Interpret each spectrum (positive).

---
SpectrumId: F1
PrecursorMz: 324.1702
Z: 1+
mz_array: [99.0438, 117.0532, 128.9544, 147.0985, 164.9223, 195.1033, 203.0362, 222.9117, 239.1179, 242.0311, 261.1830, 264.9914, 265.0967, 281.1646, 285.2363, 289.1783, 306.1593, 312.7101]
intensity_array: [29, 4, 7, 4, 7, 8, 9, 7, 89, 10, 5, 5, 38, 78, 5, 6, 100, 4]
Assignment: Best formula C19H21N3O2 as [M+H]+; not identified further. Elutes at 192 s.
Assigned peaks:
- m/z 306.1593 C19H20N3O+ loss of H2O
- m/z 281.1646 C18H21N2O+ loss of HNCO
- m/z 265.0967 C16H13N2O2+ loss of C3H9N
- m/z 239.1179 C15H15N2O+ loss of C4H7NO
- m/z 99.0438 C5H7O2+

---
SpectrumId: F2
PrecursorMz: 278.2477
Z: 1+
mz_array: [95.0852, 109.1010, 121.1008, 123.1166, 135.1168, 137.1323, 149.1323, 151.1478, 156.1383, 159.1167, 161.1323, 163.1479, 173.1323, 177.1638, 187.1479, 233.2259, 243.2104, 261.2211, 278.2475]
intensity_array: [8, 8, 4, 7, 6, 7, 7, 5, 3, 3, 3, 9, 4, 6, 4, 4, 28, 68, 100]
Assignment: The ion is C18H32NO+. Elutes at 271 s.
Assigned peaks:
- m/z 278.2475 C18H32NO+ (precursor)
- m/z 261.2211 C18H29O+ loss of NH3
- m/z 243.2104 C18H27+ loss of H2O + NH3
- m/z 233.2259 C17H29+ loss of CH3NO
- m/z 177.1638 C13H21+ loss of C5H11NO
- m/z 163.1479 C12H19+ loss of C6H13NO
- m/z 161.1323 C12H17+ loss of C6H15NO
- m/z 156.1383 C9H18NO+ loss of C9H14
- m/z 151.1478 C11H19+ loss of C7H13NO
- m/z 149.1323 C11H17+ loss of C7H15NO
- m/z 137.1323 C10H17+ loss of C8H15NO
- m/z 135.1168 C10H15+ loss of C8H17NO
- m/z 123.1166 C9H15+ loss of C9H17NO
- m/z 121.1008 C9H13+ loss of C9H19NO
- m/z 109.1010 C8H13+ loss of C10H19NO
- m/z 95.0852 C7H11+ loss of C11H21NO

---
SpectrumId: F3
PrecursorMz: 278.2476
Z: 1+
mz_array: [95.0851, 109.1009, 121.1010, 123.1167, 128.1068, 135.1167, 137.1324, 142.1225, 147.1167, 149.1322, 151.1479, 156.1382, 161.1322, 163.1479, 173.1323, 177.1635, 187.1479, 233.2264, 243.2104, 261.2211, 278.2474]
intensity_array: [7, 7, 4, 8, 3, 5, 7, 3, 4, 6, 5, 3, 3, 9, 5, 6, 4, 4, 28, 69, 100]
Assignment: The ion is C18H32NO+. Elutes at 278 s.
Assigned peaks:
- m/z 278.2474 C18H32NO+ (precursor)
- m/z 261.2211 C18H29O+ loss of NH3
- m/z 243.2104 C18H27+ loss of H2O + NH3
- m/z 233.2264 C17H29+ loss of CH3NO
- m/z 177.1635 C13H21+ loss of C5H11NO
- m/z 163.1479 C12H19+ loss of C6H13NO
- m/z 161.1322 C12H17+ loss of C6H15NO
- m/z 156.1382 C9H18NO+ loss of C9H14
- m/z 151.1479 C11H19+ loss of C7H13NO
- m/z 149.1322 C11H17+ loss of C7H15NO
- m/z 147.1167 C11H15+ loss of C7H17NO
- m/z 142.1225 C8H16NO+ loss of C10H16
- m/z 137.1324 C10H17+ loss of C8H15NO
- m/z 135.1167 C10H15+ loss of C8H17NO
- m/z 128.1068 C7H14NO+ loss of C11H18
- m/z 123.1167 C9H15+ loss of C9H17NO
- m/z 121.1010 C9H13+ loss of C9H19NO
- m/z 109.1009 C8H13+ loss of C10H19NO
- m/z 95.0851 C7H11+ loss of C11H21NO

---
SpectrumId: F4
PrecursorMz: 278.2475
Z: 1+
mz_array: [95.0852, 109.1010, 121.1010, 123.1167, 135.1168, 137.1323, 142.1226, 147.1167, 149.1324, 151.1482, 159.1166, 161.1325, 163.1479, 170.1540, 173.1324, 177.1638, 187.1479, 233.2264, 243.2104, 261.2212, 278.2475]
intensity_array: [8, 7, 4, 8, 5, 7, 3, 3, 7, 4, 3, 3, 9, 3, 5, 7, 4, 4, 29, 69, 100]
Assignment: The ion is C18H32NO+. Elutes at 287 s.
Assigned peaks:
- m/z 278.2475 C18H32NO+ (precursor)
- m/z 261.2212 C18H29O+ loss of NH3
- m/z 243.2104 C18H27+ loss of H2O + NH3
- m/z 233.2264 C17H29+ loss of CH3NO
- m/z 177.1638 C13H21+ loss of C5H11NO
- m/z 170.1540 C10H20NO+ loss of C8H12
- m/z 163.1479 C12H19+ loss of C6H13NO
- m/z 161.1325 C12H17+ loss of C6H15NO
- m/z 151.1482 C11H19+ loss of C7H13NO
- m/z 149.1324 C11H17+ loss of C7H15NO
- m/z 147.1167 C11H15+ loss of C7H17NO
- m/z 142.1226 C8H16NO+ loss of C10H16
- m/z 137.1323 C10H17+ loss of C8H15NO
- m/z 135.1168 C10H15+ loss of C8H17NO
- m/z 123.1167 C9H15+ loss of C9H17NO
- m/z 121.1010 C9H13+ loss of C9H19NO
- m/z 109.1010 C8H13+ loss of C10H19NO
- m/z 95.0852 C7H11+ loss of C11H21NO

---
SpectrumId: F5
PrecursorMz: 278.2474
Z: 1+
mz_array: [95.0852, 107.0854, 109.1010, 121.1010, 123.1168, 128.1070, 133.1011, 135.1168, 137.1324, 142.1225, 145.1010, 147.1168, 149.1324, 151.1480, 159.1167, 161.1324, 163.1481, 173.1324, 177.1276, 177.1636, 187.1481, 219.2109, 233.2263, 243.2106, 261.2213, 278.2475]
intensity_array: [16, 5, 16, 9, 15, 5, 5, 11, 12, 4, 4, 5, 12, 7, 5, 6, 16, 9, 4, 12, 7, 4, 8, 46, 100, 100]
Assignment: The ion is C18H32NO+. Elutes at 295 s.
Assigned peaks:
- m/z 278.2475 C18H32NO+ (precursor)
- m/z 261.2213 C18H29O+ loss of NH3
- m/z 243.2106 C18H27+ loss of H2O + NH3
- m/z 233.2263 C17H29+ loss of CH3NO
- m/z 219.2109 C16H27+ loss of C2H5NO
- m/z 177.1636 C13H21+ loss of C5H11NO
- m/z 177.1276 C12H17O+ loss of C6H15N
- m/z 163.1481 C12H19+ loss of C6H13NO
- m/z 161.1324 C12H17+ loss of C6H15NO
- m/z 151.1480 C11H19+ loss of C7H13NO
- m/z 149.1324 C11H17+ loss of C7H15NO
- m/z 147.1168 C11H15+ loss of C7H17NO
- m/z 145.1010 C11H13+ loss of C7H19NO
- m/z 142.1225 C8H16NO+ loss of C10H16
- m/z 137.1324 C10H17+ loss of C8H15NO
- m/z 135.1168 C10H15+ loss of C8H17NO
- m/z 133.1011 C10H13+ loss of C8H19NO
- m/z 128.1070 C7H14NO+ loss of C11H18
- m/z 123.1168 C9H15+ loss of C9H17NO
- m/z 121.1010 C9H13+ loss of C9H19NO
- m/z 109.1010 C8H13+ loss of C10H19NO
- m/z 107.0854 C8H11+ loss of C10H21NO
- m/z 95.0852 C7H11+ loss of C11H21NO

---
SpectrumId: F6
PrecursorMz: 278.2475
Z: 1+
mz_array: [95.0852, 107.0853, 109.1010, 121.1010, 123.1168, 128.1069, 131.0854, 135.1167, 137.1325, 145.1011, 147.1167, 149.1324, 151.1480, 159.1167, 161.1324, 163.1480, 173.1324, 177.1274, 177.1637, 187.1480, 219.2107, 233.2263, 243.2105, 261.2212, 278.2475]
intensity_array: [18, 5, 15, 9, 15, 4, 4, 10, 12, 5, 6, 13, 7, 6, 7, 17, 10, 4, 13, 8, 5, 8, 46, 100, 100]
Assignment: The ion is C18H32NO+. Elutes at 314 s.
Assigned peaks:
- m/z 278.2475 C18H32NO+ (precursor)
- m/z 261.2212 C18H29O+ loss of NH3
- m/z 243.2105 C18H27+ loss of H2O + NH3
- m/z 233.2263 C17H29+ loss of CH3NO
- m/z 219.2107 C16H27+ loss of C2H5NO
- m/z 177.1637 C13H21+ loss of C5H11NO
- m/z 177.1274 C12H17O+ loss of C6H15N
- m/z 163.1480 C12H19+ loss of C6H13NO
- m/z 161.1324 C12H17+ loss of C6H15NO
- m/z 151.1480 C11H19+ loss of C7H13NO
- m/z 149.1324 C11H17+ loss of C7H15NO
- m/z 147.1167 C11H15+ loss of C7H17NO
- m/z 145.1011 C11H13+ loss of C7H19NO
- m/z 137.1325 C10H17+ loss of C8H15NO
- m/z 135.1167 C10H15+ loss of C8H17NO
- m/z 131.0854 C10H11+ loss of C8H21NO
- m/z 128.1069 C7H14NO+ loss of C11H18
- m/z 123.1168 C9H15+ loss of C9H17NO
- m/z 121.1010 C9H13+ loss of C9H19NO
- m/z 109.1010 C8H13+ loss of C10H19NO
- m/z 107.0853 C8H11+ loss of C10H21NO
- m/z 95.0852 C7H11+ loss of C11H21NO

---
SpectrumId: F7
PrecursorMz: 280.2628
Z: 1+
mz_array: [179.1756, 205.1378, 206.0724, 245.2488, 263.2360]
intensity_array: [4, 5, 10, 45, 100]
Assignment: The ion is C18H34NO+. Elutes at 322 s.
Assigned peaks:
- m/z 263.2360 C18H31O+ loss of NH3

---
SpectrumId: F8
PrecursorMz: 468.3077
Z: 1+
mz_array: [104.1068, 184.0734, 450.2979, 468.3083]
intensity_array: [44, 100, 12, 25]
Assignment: Level 3: LPC 14:0 | C22H46NO7P | [M+H]+. Elutes at 375 s.
Assigned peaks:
- m/z 468.3083 C22H47NO7P+ (precursor)
- m/z 450.2979 C22H45NO6P+ loss of H2O
- m/z 184.0734 C5H15NO4P+
- m/z 104.1068 C5H14NO+

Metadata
Source: Homo sapiens
Method: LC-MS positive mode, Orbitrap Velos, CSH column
Material: plasma
Extract: modified Folch chloroform/methanol
Study: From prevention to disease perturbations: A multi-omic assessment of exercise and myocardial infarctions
